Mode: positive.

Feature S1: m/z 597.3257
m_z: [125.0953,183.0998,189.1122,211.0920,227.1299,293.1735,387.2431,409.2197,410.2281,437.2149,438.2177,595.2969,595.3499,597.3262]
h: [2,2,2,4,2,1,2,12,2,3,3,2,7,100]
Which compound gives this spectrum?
Not annotated. Eluted at 298 s.

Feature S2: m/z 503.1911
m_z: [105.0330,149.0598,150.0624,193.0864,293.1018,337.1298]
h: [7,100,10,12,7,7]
ann: ["C7H5O+","C9H9O2+",null,null,"C15H17O6+",null]
Annotation?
C26H31O10+; most likely C26H30O10 as [M+H]+. No structure assigned. Class: Benzene and substituted derivatives. Eluted at 324 s.
Chance of each structure for C26H30O10 [M+H]+: O=C(CCC(=O)OCCOCCOC(=O)c1ccccc1)OCCOCCOC(=O)c1ccccc1 (in silico): 0.22; other: 0.78

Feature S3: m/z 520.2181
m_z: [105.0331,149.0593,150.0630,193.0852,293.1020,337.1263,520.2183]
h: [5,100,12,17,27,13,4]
ann: ["C7H5O+","C9H9O2+",null,"C11H13O3+",null,"C17H21O7+","C26H34NO10+ precursor"]
Identity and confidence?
C26H34NO10+; most likely C26H30O10 as [M+NH4]+. No structure assigned. Class: Benzene and substituted derivatives. Eluted at 324 s.
Chance of each structure for C26H30O10 [M+NH4]+: O=C(CCC(=O)OCCOCCOC(=O)c1ccccc1)OCCOCCOC(=O)c1ccccc1 (in silico): 0.23; other: 0.77

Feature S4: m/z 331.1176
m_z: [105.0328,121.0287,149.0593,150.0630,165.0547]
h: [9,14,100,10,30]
ann: ["C7H5O+","C7H5O2+","C9H9O2+",null,"C9H9O3+"]
Identity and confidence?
C18H19O6+; most likely C18H18O6 as [M+H]+. No structure assigned. Eluted at 326 s.
Chance of each structure for C18H18O6 [M+H]+: O=C(OCCOCCOC(=O)c1ccc(O)cc1)c1ccccc1 (in silico): 0.17; O=C(OCCOCCOC(=O)c1ccccc1O)c1ccccc1 (in silico): 0.06; other: 0.77

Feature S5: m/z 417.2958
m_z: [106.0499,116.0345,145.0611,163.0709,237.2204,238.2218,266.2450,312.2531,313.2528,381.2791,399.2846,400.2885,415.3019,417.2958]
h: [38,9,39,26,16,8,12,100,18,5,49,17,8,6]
ann: ["C3H8NO3+","C4H6NO3+","C5H9N2O3+","C5H11N2O4+","C16H29O+",null,null,"C18H34NO3+",null,null,"C21H39N2O5+ (loss of H2O)",null,null,"C21H41N2O6+ precursor"]
Which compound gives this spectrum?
C21H41N2O6+; most likely C21H40N2O6 as [M+H]+. No structure assigned. Class: Carboxylic acids and derivatives. Eluted at 332 s.
Chance of each structure for C21H40N2O6 [M+H]+: CCCCCCCCCCCCCC(O)CC(=O)NCC(=O)NC(CO)C(=O)O (in silico): 0.20; CC(C)CCCCCCCCCCC(O)CC(=O)NCC(=O)NC(CO)C(=O)O (in silico): 0.04; other: 0.76

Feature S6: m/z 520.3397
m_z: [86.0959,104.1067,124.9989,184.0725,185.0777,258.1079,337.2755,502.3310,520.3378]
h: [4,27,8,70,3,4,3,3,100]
ann: ["C5H12N+","C5H14NO+","C2H6O4P+","C5H15NO4P+",null,null,null,null,"C26H51NO7P+ precursor"]
What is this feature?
lysophosphatidylcholine; LPC 18:2; C26H50NO7P; [M+H]+. Eluted at 332 s.

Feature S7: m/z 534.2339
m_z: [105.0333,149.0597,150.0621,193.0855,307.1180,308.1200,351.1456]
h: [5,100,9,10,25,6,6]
ann: ["C7H5O+","C9H9O2+",null,"C11H13O3+",null,null,null]
Best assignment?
C27H36NO10+; most likely C27H32O10 as [M+NH4]+. No structure assigned. Class: Benzene and substituted derivatives. Eluted at 338 s.
Chance of each structure for C27H32O10 [M+NH4]+: O=C(CCCC(=O)OCCOCCOC(=O)c1ccccc1)OCCOCCOC(=O)c1ccccc1 (in silico): 0.20; other: 0.80

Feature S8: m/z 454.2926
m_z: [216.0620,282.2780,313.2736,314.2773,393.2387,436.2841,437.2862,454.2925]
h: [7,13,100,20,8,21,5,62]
ann: ["C5H15NO6P+","C18H36NO+","C19H37O3+",null,"C19H38O6P+ (loss of C2H7NO)",null,null,"C21H45NO7P+ precursor"]
What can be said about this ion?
lysophosphatidylethanolamine; LPE 16:0; C21H44NO7P; [M+H]+. The spectrum gives chain length, not branching or attachment site. Eluted at 341 s.

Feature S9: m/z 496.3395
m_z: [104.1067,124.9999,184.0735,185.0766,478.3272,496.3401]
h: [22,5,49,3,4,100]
ann: ["C5H14NO+","C2H6O4P+","C5H15NO4P+",null,"C24H49NO6P+ (loss of H2O)","C24H51NO7P+ precursor"]
What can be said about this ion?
lysophosphatidylcholine; LPC 16:0; C24H50NO7P; [M+H]+. Branching and the place of the chain on the backbone are not determined. Eluted at 343 s.

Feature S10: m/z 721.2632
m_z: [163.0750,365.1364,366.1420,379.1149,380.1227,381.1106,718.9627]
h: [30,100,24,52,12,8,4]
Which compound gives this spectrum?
No confident match or formula. Eluted at 350 s.

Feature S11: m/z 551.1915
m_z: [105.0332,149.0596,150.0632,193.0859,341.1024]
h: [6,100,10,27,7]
ann: ["C7H5O+","C9H9O2+",null,"C11H13O3+",null]
What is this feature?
C30H31O10+; most likely C30H30O10 as [M+H]+. No structure assigned. Eluted at 352 s.
Chance of each structure for C30H30O10 [M+H]+: O=C(OCCOCCOC(=O)c1ccccc1C(=O)OCCOCCOC(=O)c1ccccc1)c1ccccc1 (in silico): 0.22; other: 0.78

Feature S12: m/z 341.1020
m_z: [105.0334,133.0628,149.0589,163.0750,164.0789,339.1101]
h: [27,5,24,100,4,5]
ann: ["C7H5O+",null,"C9H9O2+","C10H11O2+",null,null]
Best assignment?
The ion is C19H17O6+. Eluted at 353 s.

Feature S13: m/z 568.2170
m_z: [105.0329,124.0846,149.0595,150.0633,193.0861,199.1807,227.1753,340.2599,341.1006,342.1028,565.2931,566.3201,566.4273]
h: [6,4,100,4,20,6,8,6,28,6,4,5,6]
ann: ["C7H5O+",null,"C9H9O2+",null,"C11H13O3+",null,null,null,"C19H17O6+",null,null,null,null]
Which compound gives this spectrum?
C30H34NO10+; most likely C30H30O10 as [M+NH4]+. No structure assigned. Class: Benzene and substituted derivatives. Eluted at 354 s.
Chance of each structure for C30H30O10 [M+NH4]+: O=C(OCCOCCOC(=O)c1ccccc1C(=O)OCCOCCOC(=O)c1ccccc1)c1ccccc1 (in silico): 0.15; O=C(OCCOCCOC(=O)c1ccc(C(=O)OCCOCCOC(=O)c2ccccc2)cc1)c1ccccc1 (in silico): 0.06; other: 0.79

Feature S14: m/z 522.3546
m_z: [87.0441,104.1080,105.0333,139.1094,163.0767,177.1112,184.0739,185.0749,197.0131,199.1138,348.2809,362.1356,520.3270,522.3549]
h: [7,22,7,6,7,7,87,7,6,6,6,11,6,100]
ann: ["C4H7O2+",null,"C7H5O+",null,null,null,null,null,null,null,null,null,null,"C26H53NO7P+ precursor"]
Identity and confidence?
lysophosphatidylcholine; LPC 18:1; C26H52NO7P; [M+H]+. The chain is known only by its carbons and double bonds. Eluted at 354 s.

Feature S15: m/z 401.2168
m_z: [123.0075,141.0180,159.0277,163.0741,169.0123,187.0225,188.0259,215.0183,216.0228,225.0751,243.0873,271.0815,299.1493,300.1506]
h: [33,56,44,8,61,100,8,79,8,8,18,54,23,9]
ann: [null,"C6H5O4+","C6H7O5+","C10H11O2+","C7H5O5+","C7H7O6+",null,"C8H7O7+",null,"C11H13O5+",null,null,null,null]
Which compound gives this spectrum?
C20H33O8+; most likely C20H32O8 as [M+H]+. No structure assigned. Class: Carboxylic acids and derivatives. Eluted at 370 s.

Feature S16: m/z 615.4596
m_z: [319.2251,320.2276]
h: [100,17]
ann: ["C20H31O3+",null]
Which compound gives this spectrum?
The ion is C36H64NaO6+. Eluted at 377 s.

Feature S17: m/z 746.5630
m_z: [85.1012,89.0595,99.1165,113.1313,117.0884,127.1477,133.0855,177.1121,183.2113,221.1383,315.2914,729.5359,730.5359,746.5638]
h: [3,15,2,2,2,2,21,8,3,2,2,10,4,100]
ann: ["C6H13+","C4H9O2+","C7H15+","C8H17+",null,"C9H19+","C6H13O3+","C8H17O4+",null,"C10H21O5+",null,null,null,"C37H80NO13+ precursor"]
Identity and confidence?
C37H80NO13+; most likely C37H76O13 as [M+NH4]+. No structure assigned. Class: Organooxygen compounds. Eluted at 394 s.
Chance of each structure for C37H76O13 [M+NH4]+: CCCCCCCCCCCCCOCCOCCOCCOCCOCCOCCOCCOCCOCCOCCOCCOCCO: 0.34; CC(C)CCCCCCCCCCOCCOCCOCCOCCOCCOCCOCCOCCOCCOCCOCCOCCO: 0.06; other: 0.60

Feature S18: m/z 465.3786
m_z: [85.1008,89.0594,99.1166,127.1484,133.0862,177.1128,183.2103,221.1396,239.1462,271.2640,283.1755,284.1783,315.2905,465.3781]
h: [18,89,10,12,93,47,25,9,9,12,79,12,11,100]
ann: ["C6H13+",null,"C7H15+","C9H19+",null,null,"C13H27+",null,null,null,null,null,null,"C25H53O7+ precursor"]
What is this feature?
C25H53O7+; most likely C25H52O7 as [M+H]+. No structure assigned. Eluted at 399 s.
Chance of each structure for C25H52O7 [M+H]+: CCCCCCCCCCCCCOCCOCCOCCOCCOCCOCCO: 0.34; CC(C)CCCCCCCCCCOCCOCCOCCOCCOCCOCCO: 0.13; other: 0.53

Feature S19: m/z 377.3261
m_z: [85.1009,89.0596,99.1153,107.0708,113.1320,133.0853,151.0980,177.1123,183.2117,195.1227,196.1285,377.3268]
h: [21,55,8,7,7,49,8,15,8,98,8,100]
ann: ["C6H13+",null,null,"C4H11O3+","C8H17+",null,null,null,null,"C8H19O5+",null,"C21H45O5+ precursor"]
Which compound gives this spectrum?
C21H45O5+; most likely C21H44O5 as [M+H]+. No structure assigned. Eluted at 400 s.
Chance of each structure for C21H44O5 [M+H]+: 2-[2-[2-(2-tridecoxyethoxy)ethoxy]ethoxy]ethanol, CCCCCCCCCCCCCOCCOCCOCCOCCO: 0.43; 2-[2-[2-[2-(11-methyldodecoxy)ethoxy]ethoxy]ethoxy]ethanol, CC(C)CCCCCCCCCCOCCOCCOCCOCCO: 0.05; other: 0.52

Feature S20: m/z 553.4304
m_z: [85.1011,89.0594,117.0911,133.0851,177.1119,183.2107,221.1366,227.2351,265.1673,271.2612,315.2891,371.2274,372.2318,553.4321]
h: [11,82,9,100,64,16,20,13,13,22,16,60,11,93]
ann: ["C6H13+","C4H9O2+","C6H13O2+","C6H13O3+","C8H17O4+","C13H27+","C10H21O5+",null,null,null,"C19H39O3+","C16H35O9+",null,"C29H61O9+ precursor"]
Which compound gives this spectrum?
C29H61O9+; most likely C29H60O9 as [M+H]+. No structure assigned. Class: Organooxygen compounds. Eluted at 405 s.
Chance of each structure for C29H60O9 [M+H]+: CCCCCCCCCCCCCOCCOCCOCCOCCOCCOCCOCCOCCO: 0.36; CC(C)CCCCCCCCCCOCCOCCOCCOCCOCCOCCOCCOCCO: 0.05; other: 0.59

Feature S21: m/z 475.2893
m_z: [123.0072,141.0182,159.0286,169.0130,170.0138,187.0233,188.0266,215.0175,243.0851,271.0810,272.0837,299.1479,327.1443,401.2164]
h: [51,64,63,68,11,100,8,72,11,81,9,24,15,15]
ann: [null,"C6H5O4+","C6H7O5+","C7H5O5+",null,"C7H7O6+",null,"C8H7O7+","C11H15O6+",null,null,"C15H23O6+",null,"C20H33O8+ (loss of C4H10O)"]
What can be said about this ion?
C24H43O9+; most likely C24H42O9 as [M+H]+. No structure assigned. Class: Carboxylic acids and derivatives. Eluted at 409 s.
Chance of each structure for C24H42O9 [M+H]+: CCCCOC(=O)CC(C(=O)OCCCC)C(C(=O)OCCCC)C(O)C(=O)OCCCC (in silico): 0.15; other: 0.85

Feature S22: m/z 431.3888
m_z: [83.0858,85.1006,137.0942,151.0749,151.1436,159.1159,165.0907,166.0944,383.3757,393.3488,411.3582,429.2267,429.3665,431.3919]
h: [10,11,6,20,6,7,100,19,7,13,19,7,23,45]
ann: ["C6H11+","C6H13+",null,"C9H11O2+",null,"C12H15+","C10H13O2+",null,null,null,null,null,null,"C29H51O2+ precursor"]
Best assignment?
The ion is C29H51O2+. Eluted at 413 s.

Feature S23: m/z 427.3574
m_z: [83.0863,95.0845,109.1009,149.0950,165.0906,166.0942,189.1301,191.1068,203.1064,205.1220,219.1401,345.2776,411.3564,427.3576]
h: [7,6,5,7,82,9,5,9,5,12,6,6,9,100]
ann: [null,"C7H11+","C8H13+","C10H13O+","C10H13O2+",null,null,"C12H15O2+","C13H15O2+","C13H17O2+",null,"C23H37O2+ (loss of C6H10)",null,"C29H47O2+ precursor"]
Which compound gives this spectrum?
The ion is C29H47O2+. Class: Prenol lipids. Eluted at 442 s.
Chance of each structure for C29H46O2 [M+H]+: CC(C)=CCCC(C)=CCCC(C)CCCC1(C)CCc2c(C)c(O)c(C)c(C)c2O1: 0.46; CC(C)=CCCC(C)=CCCC(C)=CCCC(C)CCc1c(C)c(O)c(C)c(C)c1O: 0.06; other: 0.48

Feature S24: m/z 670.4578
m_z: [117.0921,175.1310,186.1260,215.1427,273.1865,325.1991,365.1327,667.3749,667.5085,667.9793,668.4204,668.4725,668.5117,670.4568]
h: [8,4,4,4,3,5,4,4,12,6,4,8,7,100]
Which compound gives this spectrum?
Unassigned. Eluted at 468 s.

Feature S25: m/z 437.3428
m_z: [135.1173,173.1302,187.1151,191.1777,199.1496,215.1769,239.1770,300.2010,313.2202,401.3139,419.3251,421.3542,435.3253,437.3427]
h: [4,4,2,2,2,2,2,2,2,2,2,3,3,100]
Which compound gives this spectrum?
Unknown. Eluted at 477 s.

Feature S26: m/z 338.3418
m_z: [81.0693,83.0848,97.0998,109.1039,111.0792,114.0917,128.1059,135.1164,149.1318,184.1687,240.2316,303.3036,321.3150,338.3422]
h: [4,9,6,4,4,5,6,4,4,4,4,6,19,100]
ann: ["C6H9+","C6H11+",null,null,"C7H11O+","C6H12NO+","C7H14NO+","C10H15+","C11H17+","C11H22NO+","C15H30NO+ (loss of C7H14)","C22H39+ (loss of H2O + NH3)","C22H41O+ (loss of NH3)","C22H44NO+ precursor"]
Identity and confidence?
C22H44NO+; most likely C22H43NO as [M+H]+. No structure assigned. Class: Fatty Acyls. Eluted at 499 s.

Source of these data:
Organism or sample type: Homo sapiens
MS platform: maXis
Material: feces
Project: Danone fermentation study
Tags: fecal, fermentation, fermented foods
